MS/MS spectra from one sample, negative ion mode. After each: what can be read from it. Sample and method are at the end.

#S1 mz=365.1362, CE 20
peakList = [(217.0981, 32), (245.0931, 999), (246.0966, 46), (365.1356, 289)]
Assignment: Likely formula C17H22N2O7 ([M-H]-, ion C17H21N2O7-).
Fragment ions: 245.0931 = C13H13N2O3-; 365.1356 = precursor
Candidates for C17H22N2O7 [M-H]-, with the chance of each: Tryptophan 2-C-mannoside, NC(Cc1c(C2OC(CO)C(O)C(O)C2O)[nH]c2ccccc12)C(=O)O, p=25%; O=CC(NC(Cc1c[nH]c2ccccc12)C(=O)O)C(O)C(O)C(O)CO (in silico), p=6%; O=C(NCCc1c[nH]c2ccccc12)C(=O)C(O)C(O)C(O)C(O)CO (in silico), p=4%; something else, p=65%

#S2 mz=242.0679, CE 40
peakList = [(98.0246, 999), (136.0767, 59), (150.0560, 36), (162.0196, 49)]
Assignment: Likely formula C10H13NO6 ([M-H]-, ion C10H12NO6-). Likely class: Carboxylic acids and derivatives.
Fragment ions: 98.0246 = C4H4NO2-; 136.0767 = C8H10NO-
Candidates for C10H13NO6 [M-H]-, with the chance of each: 2-(2,5-dioxopyrrolidin-1-yl)hexanedioic acid, O=C(O)CCCC(C(=O)O)N1C(=O)CCC1=O, p=48%; 2-[3-(2,5-dioxopyrrolidin-1-yl)propyl]propanedioic acid, O=C(O)C(CCCN1C(=O)CCC1=O)C(=O)O, p=3%; something else, p=49%

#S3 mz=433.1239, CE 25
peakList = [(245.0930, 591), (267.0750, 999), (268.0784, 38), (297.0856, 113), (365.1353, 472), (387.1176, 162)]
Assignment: Composition C18H22N2NaO9-; not identified further. This ion alone may not settle the call.
Fragment ions: 267.0750 = C13H12N2NaO3-; 297.0856 = C14H14N2NaO4-; 387.1176 = C17H20N2NaO7- (CH2O2 lost)

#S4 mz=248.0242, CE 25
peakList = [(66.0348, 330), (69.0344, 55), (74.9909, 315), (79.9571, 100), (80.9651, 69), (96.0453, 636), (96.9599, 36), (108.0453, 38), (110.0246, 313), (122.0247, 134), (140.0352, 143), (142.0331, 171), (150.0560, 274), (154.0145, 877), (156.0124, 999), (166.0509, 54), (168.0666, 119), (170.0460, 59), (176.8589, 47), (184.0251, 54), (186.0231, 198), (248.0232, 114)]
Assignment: Likely formula C8H11NO6S ([M-H]-, ion C8H10NO6S-).
Fragment ions: 66.0348 = C4H4N-; 69.0344 = C4H5O-; 74.9909 = C2H3OS-; 80.9651 = HO3S-; 96.0453 = C5H6NO-; 110.0246 = C5H4NO2-; 122.0247 = C6H4NO2-; 140.0352 = C6H6NO3-; 142.0331 = C6H8NOS-; 150.0560 = C8H8NO2- (H2O4S lost); 154.0145 = C6H4NO4- (C2H6O2S lost); 156.0124 = C6H6NO2S- (C2H4O4 lost); 166.0509 = C8H8NO3- (H2O3S lost); 168.0666 = C8H10NO3- (SO3 lost); 170.0460 = C7H8NO4- (CH2O2S lost); 184.0251 = C7H6NO5- (CH4OS lost); 186.0231 = C7H8NO3S- (CH2O3 lost); 248.0232 = precursor

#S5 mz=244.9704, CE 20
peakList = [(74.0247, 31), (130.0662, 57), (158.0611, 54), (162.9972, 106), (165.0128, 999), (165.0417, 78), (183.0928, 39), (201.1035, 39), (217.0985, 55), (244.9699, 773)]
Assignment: Likely formula C7H6N2O4S2 ([M-H]-, ion C7H5N2O4S2-).
Fragment ions: 165.0128 = C7H5N2OS- (SO3 lost); 244.9699 = precursor

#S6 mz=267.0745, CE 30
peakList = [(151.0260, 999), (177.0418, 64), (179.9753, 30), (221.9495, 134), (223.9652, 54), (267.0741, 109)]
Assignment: Likely formula C10H12N4O5 ([M-H]-, ion C10H11N4O5-). Likely class: Purine nucleosides.
Fragment ions: 151.0260 = C5H3N4O2-; 177.0418 = C7H5N4O2- (C3H6O3 lost); 267.0741 = precursor
Candidates for C10H12N4O5 [M-H]-, with the chance of each: O=c1[nH]c(=O)c2ncn(C3CC(O)C(CO)O3)c2[nH]1, p=14%; xanthosine, O=c1nc(O)c2c(ncn2C2CC(O)C(CO)O2)[nH]1, p=11%; O=c1[nH]c2ncn(C3CC(O)C(CO)O3)c(=O)c2[nH]1, p=4%; something else, p=71%

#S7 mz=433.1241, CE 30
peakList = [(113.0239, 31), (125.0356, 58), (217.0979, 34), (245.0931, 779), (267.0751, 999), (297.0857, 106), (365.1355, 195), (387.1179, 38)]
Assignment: Composition C18H22N2NaO9-; not identified further. This ion alone may not settle the call.
Fragment ions: 125.0356 = C5H5N2O2-; 267.0751 = C13H12N2NaO3-

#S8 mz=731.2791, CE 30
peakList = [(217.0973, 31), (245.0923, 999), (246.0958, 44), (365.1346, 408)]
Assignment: Composition C34H43N4O14-; not identified further. This ion alone may not settle the call.
Fragment ions: 245.0923 = C13H13N2O3-

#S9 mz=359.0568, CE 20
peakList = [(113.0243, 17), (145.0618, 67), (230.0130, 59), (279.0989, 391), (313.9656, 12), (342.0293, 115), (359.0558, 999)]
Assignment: Likely formula C13H16N2O8S ([M-H]-, ion C13H15N2O8S-). Likely class: Carboxylic acids and derivatives.
Fragment ions: 113.0243 = C5H5O3-; 145.0618 = C5H9N2O3-; 230.0130 = C8H8NO5S-; 279.0989 = C13H15N2O5- (SO3 lost); 342.0293 = C13H12NO8S- (NH3 lost); 359.0558 = precursor
Candidates for C13H16N2O8S [M-H]-, with the chance of each: NC(=O)CCC(NC(=O)Cc1ccc(OS(=O)(=O)O)cc1)C(=O)O (in silico), p=7%; NC(=O)CCC(NC(=O)Cc1cccc(OS(=O)(=O)O)c1)C(=O)O (in silico), p=6%; something else, p=87%

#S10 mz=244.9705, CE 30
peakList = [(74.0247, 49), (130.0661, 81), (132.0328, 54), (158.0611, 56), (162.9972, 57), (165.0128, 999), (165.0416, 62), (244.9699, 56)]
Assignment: Likely formula C7H6N2O4S2 ([M-H]-, ion C7H5N2O4S2-).
Fragment ions: 165.0128 = C7H5N2OS- (SO3 lost); 244.9699 = precursor

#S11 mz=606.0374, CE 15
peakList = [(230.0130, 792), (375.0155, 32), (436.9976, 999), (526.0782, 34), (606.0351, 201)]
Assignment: Unknown.

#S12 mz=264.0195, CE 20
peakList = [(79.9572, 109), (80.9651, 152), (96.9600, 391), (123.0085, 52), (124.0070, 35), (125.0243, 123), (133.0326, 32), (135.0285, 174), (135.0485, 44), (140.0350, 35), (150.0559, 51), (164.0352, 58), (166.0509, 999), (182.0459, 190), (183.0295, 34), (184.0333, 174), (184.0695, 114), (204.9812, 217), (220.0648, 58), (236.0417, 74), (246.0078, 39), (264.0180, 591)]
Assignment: Composition C8H10NO7S-; not identified further. Likely class: Organic sulfuric acids and derivatives.
Fragment ions: 80.9651 = HO3S-; 96.9600 = HO4S-; 125.0243 = C6H5O3-; 164.0352 = C8H6NO3- (H4O4S lost); 166.0509 = C8H8NO3- (H2O4S lost); 182.0459 = C8H8NO4- (H2O3S lost); 204.9812 = C6H5O6S- (C2H5NO lost); 264.0180 = precursor

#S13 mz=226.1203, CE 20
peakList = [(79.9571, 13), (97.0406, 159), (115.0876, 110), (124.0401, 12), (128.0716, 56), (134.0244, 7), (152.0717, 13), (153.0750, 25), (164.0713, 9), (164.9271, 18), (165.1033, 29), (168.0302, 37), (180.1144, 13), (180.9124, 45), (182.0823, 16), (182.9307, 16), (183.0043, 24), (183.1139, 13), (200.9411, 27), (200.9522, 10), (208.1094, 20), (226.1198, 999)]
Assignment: Composition C10H16N3O3-; not identified further.
Fragment ions: 97.0406 = C4H5N2O-; 115.0876 = C5H11N2O-; 124.0401 = C6H6NO2-; 128.0716 = C6H10NO2- (C4H6N2O lost); 134.0244 = C7H4NO2- (C3H12N2O lost); 152.0717 = C8H10NO2- (C2H6N2O lost); 164.0713 = C9H10NO2- (CH6N2O lost); 165.1033 = C9H13N2O- (CH3NO2 lost); 180.1144 = C9H14N3O- (CH2O2 lost); 182.0823 = C9H12NO3- (CH4N2 lost); 183.1139 = C9H15N2O2- (HNCO lost); 208.1094 = C10H14N3O2- (H2O lost); 226.1198 = precursor

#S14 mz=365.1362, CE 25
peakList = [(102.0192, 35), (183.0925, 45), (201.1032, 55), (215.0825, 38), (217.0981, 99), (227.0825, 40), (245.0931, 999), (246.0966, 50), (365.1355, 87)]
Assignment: Likely formula C17H22N2O7 ([M-H]-, ion C17H21N2O7-).
Fragment ions: 183.0925 = C12H11N2-; 201.1032 = C12H13N2O-; 217.0981 = C12H13N2O2-; 227.0825 = C13H11N2O2-; 245.0931 = C13H13N2O3-; 365.1355 = precursor
Candidates for C17H22N2O7 [M-H]-, with the chance of each: Tryptophan 2-C-mannoside, NC(Cc1c(C2OC(CO)C(O)C(O)C2O)[nH]c2ccccc12)C(=O)O, p=25%; O=CC(NC(Cc1c[nH]c2ccccc12)C(=O)O)C(O)C(O)C(O)CO (in silico), p=6%; O=C(NCCc1c[nH]c2ccccc12)C(=O)C(O)C(O)C(O)C(O)CO (in silico), p=4%; something else, p=65%

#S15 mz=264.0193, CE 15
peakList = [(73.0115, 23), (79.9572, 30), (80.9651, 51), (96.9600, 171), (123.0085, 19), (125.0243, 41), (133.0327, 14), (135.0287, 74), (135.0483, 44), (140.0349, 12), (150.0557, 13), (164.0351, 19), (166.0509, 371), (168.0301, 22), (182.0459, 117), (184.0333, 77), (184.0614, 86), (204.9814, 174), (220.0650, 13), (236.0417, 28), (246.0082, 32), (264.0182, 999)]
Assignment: Likely formula C8H11NO7S ([M-H]-, ion C8H10NO7S-). Likely class: Organic sulfuric acids and derivatives.
Fragment ions: 73.0115 = C3H5S-; 80.9651 = HO3S-; 96.9600 = HO4S-; 125.0243 = C6H5O3-; 135.0287 = C4H7O5-; 164.0351 = C8H6NO3- (H4O4S lost); 166.0509 = C8H8NO3- (H2O4S lost); 168.0301 = C7H6NO4- (CH4O3S lost); 182.0459 = C8H8NO4- (H2O3S lost); 184.0614 = C8H10NO4- (SO3 lost); 204.9814 = C6H5O6S- (C2H5NO lost); 246.0082 = C8H8NO6S- (H2O lost); 264.0182 = precursor

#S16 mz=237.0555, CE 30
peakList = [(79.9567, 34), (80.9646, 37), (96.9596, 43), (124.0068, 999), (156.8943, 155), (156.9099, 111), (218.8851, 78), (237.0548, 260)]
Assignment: Likely formula C7H14N2O5S ([M-H]-, ion C7H13N2O5S-).
Fragment ions: 96.9596 = HO4S-; 124.0068 = C2H6NO3S-; 237.0548 = precursor

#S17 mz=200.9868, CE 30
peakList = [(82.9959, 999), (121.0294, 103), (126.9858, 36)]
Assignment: Composition C7H5O5S-; not identified further.
Fragment ions: 82.9959 = C4H3S-; 121.0294 = C7H5O2- (SO3 lost)

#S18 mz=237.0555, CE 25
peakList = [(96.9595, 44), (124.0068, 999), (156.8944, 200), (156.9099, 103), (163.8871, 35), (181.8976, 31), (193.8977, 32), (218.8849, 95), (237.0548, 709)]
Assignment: Likely formula C7H14N2O5S ([M-H]-, ion C7H13N2O5S-).
Fragment ions: 96.9595 = HO4S-; 124.0068 = C2H6NO3S-; 237.0548 = precursor

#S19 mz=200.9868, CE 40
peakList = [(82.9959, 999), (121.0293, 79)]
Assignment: Likely formula C7H6O5S ([M-H]-, ion C7H5O5S-).
Fragment ions: 82.9959 = C4H3S-; 121.0293 = C7H5O2- (SO3 lost)

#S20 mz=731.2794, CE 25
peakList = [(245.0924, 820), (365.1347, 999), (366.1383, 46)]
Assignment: Composition C34H43N4O14-; not identified further. This ion alone may not settle the call.
Fragment ions: 245.0924 = C13H13N2O3-

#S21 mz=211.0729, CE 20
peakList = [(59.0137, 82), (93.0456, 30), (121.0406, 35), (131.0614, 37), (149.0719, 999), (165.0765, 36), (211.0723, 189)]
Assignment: Likely formula C9H12N2O4 ([M-H]-, ion C9H11N2O4-).
Fragment ions: 59.0137 = C2H3O2-; 149.0719 = C8H9N2O- (CH2O3 lost); 211.0723 = precursor

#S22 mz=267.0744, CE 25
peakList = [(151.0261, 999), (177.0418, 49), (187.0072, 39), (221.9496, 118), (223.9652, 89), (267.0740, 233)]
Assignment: Likely formula C10H12N4O5 ([M-H]-, ion C10H11N4O5-).
Fragment ions: 151.0261 = C5H3N4O2-; 177.0418 = C7H5N4O2- (C3H6O3 lost); 267.0740 = precursor
Candidates for C10H12N4O5 [M-H]-, with the chance of each: O=c1[nH]c(=O)c2ncn(C3CC(O)C(CO)O3)c2[nH]1, p=16%; xanthosine, O=c1nc(O)c2c(ncn2C2CC(O)C(CO)O2)[nH]1, p=4%; something else, p=80%

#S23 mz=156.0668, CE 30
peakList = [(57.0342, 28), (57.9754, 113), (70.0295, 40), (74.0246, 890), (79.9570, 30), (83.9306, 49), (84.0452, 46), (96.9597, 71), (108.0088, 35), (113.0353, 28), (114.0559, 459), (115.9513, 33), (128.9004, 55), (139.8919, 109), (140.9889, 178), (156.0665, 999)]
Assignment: Likely formula C7H11NO3 ([M-H]-, ion C7H10NO3-). Likely class: Carboxylic acids and derivatives.
Fragment ions: 70.0295 = C3H4NO- (C4H6O2 lost); 74.0246 = C2H4NO2- (C5H6O lost); 84.0452 = C4H6NO- (C3H4O2 lost); 114.0559 = C5H8NO2- (C2H2O lost); 156.0665 = precursor

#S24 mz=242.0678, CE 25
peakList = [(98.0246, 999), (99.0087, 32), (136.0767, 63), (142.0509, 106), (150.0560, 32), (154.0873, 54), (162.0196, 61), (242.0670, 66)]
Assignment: Likely formula C10H13NO6 ([M-H]-, ion C10H12NO6-). Likely class: Carboxylic acids and derivatives.
Fragment ions: 98.0246 = C4H4NO2-; 136.0767 = C8H10NO-; 142.0509 = C6H8NO3-; 154.0873 = C8H12NO2- (C2O4 lost); 242.0670 = precursor
Candidates for C10H13NO6 [M-H]-, with the chance of each: 2-(2,5-dioxopyrrolidin-1-yl)hexanedioic acid, O=C(O)CCCC(C(=O)O)N1C(=O)CCC1=O, p=48%; 2-[3-(2,5-dioxopyrrolidin-1-yl)propyl]propanedioic acid, O=C(O)C(CCCN1C(=O)CCC1=O)C(=O)O, p=3%; something else, p=49%

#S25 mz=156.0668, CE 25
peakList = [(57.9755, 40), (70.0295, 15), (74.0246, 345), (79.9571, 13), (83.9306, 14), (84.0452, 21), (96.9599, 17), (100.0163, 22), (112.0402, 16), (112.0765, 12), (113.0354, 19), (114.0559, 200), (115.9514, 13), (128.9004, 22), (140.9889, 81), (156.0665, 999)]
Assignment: Likely formula C7H11NO3 ([M-H]-, ion C7H10NO3-). Likely class: Carboxylic acids and derivatives.
Fragment ions: 70.0295 = C3H4NO- (C4H6O2 lost); 74.0246 = C2H4NO2- (C5H6O lost); 84.0452 = C4H6NO- (C3H4O2 lost); 112.0402 = C5H6NO2- (C2H4O lost); 114.0559 = C5H8NO2- (C2H2O lost); 156.0665 = precursor

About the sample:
Study organism: Homo sapiens
Title: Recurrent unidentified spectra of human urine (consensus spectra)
